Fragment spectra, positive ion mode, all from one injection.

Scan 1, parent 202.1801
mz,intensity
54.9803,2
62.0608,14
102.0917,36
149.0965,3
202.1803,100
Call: Composition C11H24NO2+; not identified further. Retention time: 13.1 min. CE 35.
Fragment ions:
  62.0608 C2H8NO+
  102.0917 C5H12NO+
  202.1803 C11H24NO2+ precursor

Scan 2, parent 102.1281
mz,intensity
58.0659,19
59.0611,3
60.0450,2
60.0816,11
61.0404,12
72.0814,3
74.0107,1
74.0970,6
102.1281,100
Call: Composition C6H16N+; not identified further. Likely class: Organonitrogen compounds. Retention time: 16.0 min. CE 35.
Fragment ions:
  58.0659 C3H8N+ (loss of C3H8)
  60.0816 C3H10N+ (loss of C3H6)
  72.0814 C4H10N+ (loss of C2H6)
  74.0970 C4H12N+ (loss of C2H4)
  102.1281 C6H16N+ precursor

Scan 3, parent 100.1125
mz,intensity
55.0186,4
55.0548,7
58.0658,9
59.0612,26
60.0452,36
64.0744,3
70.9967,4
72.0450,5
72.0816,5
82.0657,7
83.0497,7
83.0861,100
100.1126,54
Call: Composition C6H14N+; not identified further. Likely class: Organonitrogen compounds. Retention time: 19.8 min. CE 35.
Fragment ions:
  55.0548 C4H7+ (loss of C2H7N)
  58.0658 C3H8N+ (loss of C3H6)
  72.0816 C4H10N+ (loss of C2H4)
  83.0861 C6H11+ (loss of NH3)
  100.1126 C6H14N+ precursor

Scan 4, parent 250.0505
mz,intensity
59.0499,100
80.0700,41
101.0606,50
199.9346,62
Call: Composition C7H17KNO4S+; not identified further. Another ion of the same compound would help confirm this. Retention time: 20.3 min. CE 35.
Fragment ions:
  59.0499 C3H7O+
  101.0606 C5H9O2+

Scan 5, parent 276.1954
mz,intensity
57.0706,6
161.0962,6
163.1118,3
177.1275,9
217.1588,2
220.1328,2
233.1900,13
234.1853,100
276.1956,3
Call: Composition C17H26NO2+; not identified further. Retention time: 22.9 min. CE 35.
Fragment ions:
  57.0706 C4H9+
  161.0962 C11H13O+
  177.1275 C12H17O+ (loss of C5H9NO)
  233.1900 C16H25O+ (loss of HNCO)
  234.1853 C15H24NO+ (loss of C2H2O)
  276.1956 C17H26NO2+ precursor

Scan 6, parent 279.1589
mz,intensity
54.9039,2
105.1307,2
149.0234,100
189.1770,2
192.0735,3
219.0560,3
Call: Composition C16H23O4+; not identified further. Retention time: 21.8 min. CE 35.
Ranked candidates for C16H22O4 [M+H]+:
  Dibutyl phthalate, CCCCOC(=O)c1ccccc1C(=O)OCCCC (22%)
  Diisobutyl phthalate, CC(C)COC(=O)c1ccccc1C(=O)OCC(C)C (5%)
  Octyl hydrogen phthalate, CCCCCCCCOC(=O)c1ccccc1C(=O)O (5%)
  none of these (68%)
Fragment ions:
  149.0234 C8H5O3+

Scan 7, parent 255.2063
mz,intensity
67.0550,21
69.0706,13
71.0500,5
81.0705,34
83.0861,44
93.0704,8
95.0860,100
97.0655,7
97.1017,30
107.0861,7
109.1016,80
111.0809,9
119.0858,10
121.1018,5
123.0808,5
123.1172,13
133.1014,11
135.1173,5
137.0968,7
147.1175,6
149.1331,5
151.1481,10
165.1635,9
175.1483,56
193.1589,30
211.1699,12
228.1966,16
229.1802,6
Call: Composition C14H27N2O2+; not identified further. Retention time: 23.0 min. CE 35.
Fragment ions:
  67.0550 C5H7+
  69.0706 C5H9+
  71.0500 C4H7O+
  81.0705 C6H9+
  83.0861 C6H11+
  93.0704 C7H9+
  95.0860 C7H11+
  97.0655 C6H9O+
  97.1017 C7H13+
  107.0861 C8H11+
  109.1016 C8H13+
  111.0809 C7H11O+
  119.0858 C9H11+
  121.1018 C9H13+
  123.0808 C8H11O+
  123.1172 C9H15+
  133.1014 C10H13+
  135.1173 C10H15+
  137.0968 C9H13O+
  147.1175 C11H15+
  149.1331 C11H17+
  151.1481 C11H19+
  165.1635 C12H21+ (loss of C2H6N2O2)
  175.1483 C13H19+ (loss of CH8N2O2)
  193.1589 C13H21O+ (loss of CH6N2O)
  211.1699 C13H23O2+ (loss of CH4N2)
  228.1966 C13H26NO2+ (loss of HCN)

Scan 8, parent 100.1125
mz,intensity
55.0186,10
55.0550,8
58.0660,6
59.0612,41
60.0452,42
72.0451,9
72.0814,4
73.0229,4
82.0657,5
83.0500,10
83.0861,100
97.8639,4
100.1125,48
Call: Composition C6H14N+; not identified further. Likely class: Organonitrogen compounds. Retention time: 17.6 min. CE 35.
Fragment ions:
  55.0550 C4H7+ (loss of C2H7N)
  58.0660 C3H8N+ (loss of C3H6)
  83.0861 C6H11+ (loss of NH3)
  100.1125 C6H14N+ precursor

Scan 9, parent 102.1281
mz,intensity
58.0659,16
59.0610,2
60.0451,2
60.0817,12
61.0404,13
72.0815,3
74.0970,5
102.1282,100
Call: Composition C6H16N+; not identified further. Likely class: Organonitrogen compounds. Retention time: 16.7 min. CE 35.
Fragment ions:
  58.0659 C3H8N+ (loss of C3H8)
  60.0817 C3H10N+ (loss of C3H6)
  72.0815 C4H10N+ (loss of C2H6)
  74.0970 C4H12N+ (loss of C2H4)
  102.1282 C6H16N+ precursor

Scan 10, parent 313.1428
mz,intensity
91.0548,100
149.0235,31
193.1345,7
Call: [M+H]+ of C19H20O4: Benzyl butyl phthalate, CCCCOC(=O)c1ccccc1C(=O)OCc1ccccc1, or an isomer much like it. Likely class: Benzene and substituted derivatives. Retention time: 18.4 min. CE 35.
Ranked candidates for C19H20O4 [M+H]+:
  Benzyl butyl phthalate, CCCCOC(=O)c1ccccc1C(=O)OCc1ccccc1 (94%)
  none of these (6%)
Fragment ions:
  91.0548 C7H7+
  149.0235 C8H5O3+

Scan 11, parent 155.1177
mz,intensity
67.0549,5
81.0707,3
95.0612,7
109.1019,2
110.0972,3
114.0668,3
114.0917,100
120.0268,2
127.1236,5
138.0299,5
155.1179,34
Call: Composition C8H15N2O+; not identified further. Retention time: 26.8 min. CE 35.
Fragment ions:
  67.0549 C5H7+ (loss of C3H8N2O)
  95.0612 C5H7N2+ (loss of C3H8O)
  114.0917 C6H12NO+ (loss of C2H3N)
  127.1236 C7H15N2+ (loss of CO)
  155.1179 C8H15N2O+ precursor

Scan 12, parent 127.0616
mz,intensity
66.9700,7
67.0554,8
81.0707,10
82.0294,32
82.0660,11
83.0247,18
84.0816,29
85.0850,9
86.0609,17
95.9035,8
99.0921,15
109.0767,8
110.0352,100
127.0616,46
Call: Ion C4H7N4O+, likely [M+H]+ of C4H6N4O; structure open. Retention time: 24.3 min. CE 35.
Ranked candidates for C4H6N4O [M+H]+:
  5-Aminoimidazole-4-carboxamide, NC(=O)c1nc[nH]c1N (24%)
  none of these (76%)
Fragment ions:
  83.0247 C3H3N2O+ (loss of CH4N2)
  110.0352 C4H4N3O+ (loss of NH3)
  127.0616 C4H7N4O+ precursor

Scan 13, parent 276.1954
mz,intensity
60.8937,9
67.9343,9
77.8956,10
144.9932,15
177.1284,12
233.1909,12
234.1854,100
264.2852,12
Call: Composition C17H26NO2+; not identified further. Retention time: 18.6 min. CE 35.
Fragment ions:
  177.1284 C12H17O+ (loss of C5H9NO)
  233.1909 C16H25O+ (loss of HNCO)
  234.1854 C15H24NO+ (loss of C2H2O)

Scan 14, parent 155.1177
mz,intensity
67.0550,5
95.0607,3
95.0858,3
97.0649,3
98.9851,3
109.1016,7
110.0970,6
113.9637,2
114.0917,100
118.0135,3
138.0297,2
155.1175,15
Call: Composition C8H15N2O+; not identified further. Retention time: 17.5 min. CE 35.
Fragment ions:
  67.0550 C5H7+ (loss of C3H8N2O)
  110.0970 C7H12N+ (loss of CH3NO)
  114.0917 C6H12NO+ (loss of C2H3N)
  155.1175 C8H15N2O+ precursor

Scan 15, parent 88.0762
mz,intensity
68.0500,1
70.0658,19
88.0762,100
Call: Ion C4H10NO+, likely [M+H]+ of C4H9NO; structure open. Retention time: 26.8 min. CE 35.
Ranked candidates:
  2-(1-Aziridinyl)ethanol, OCCN1CC1 as [M+H]+ (9%)
  Morpholine, C1COCCN1 as [M+H]+ (6%)
  Diethanolamine, OCCNCCO as [M+H-H2O]+ (5%)
  pyrrolidin-3-ol, OC1CCNC1 as [M+H]+ (4%)
  none of these (76%)
Fragment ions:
  70.0658 C4H8N+ (loss of H2O)
  88.0762 C4H10NO+ precursor

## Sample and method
Run details: a blank or control run
Repository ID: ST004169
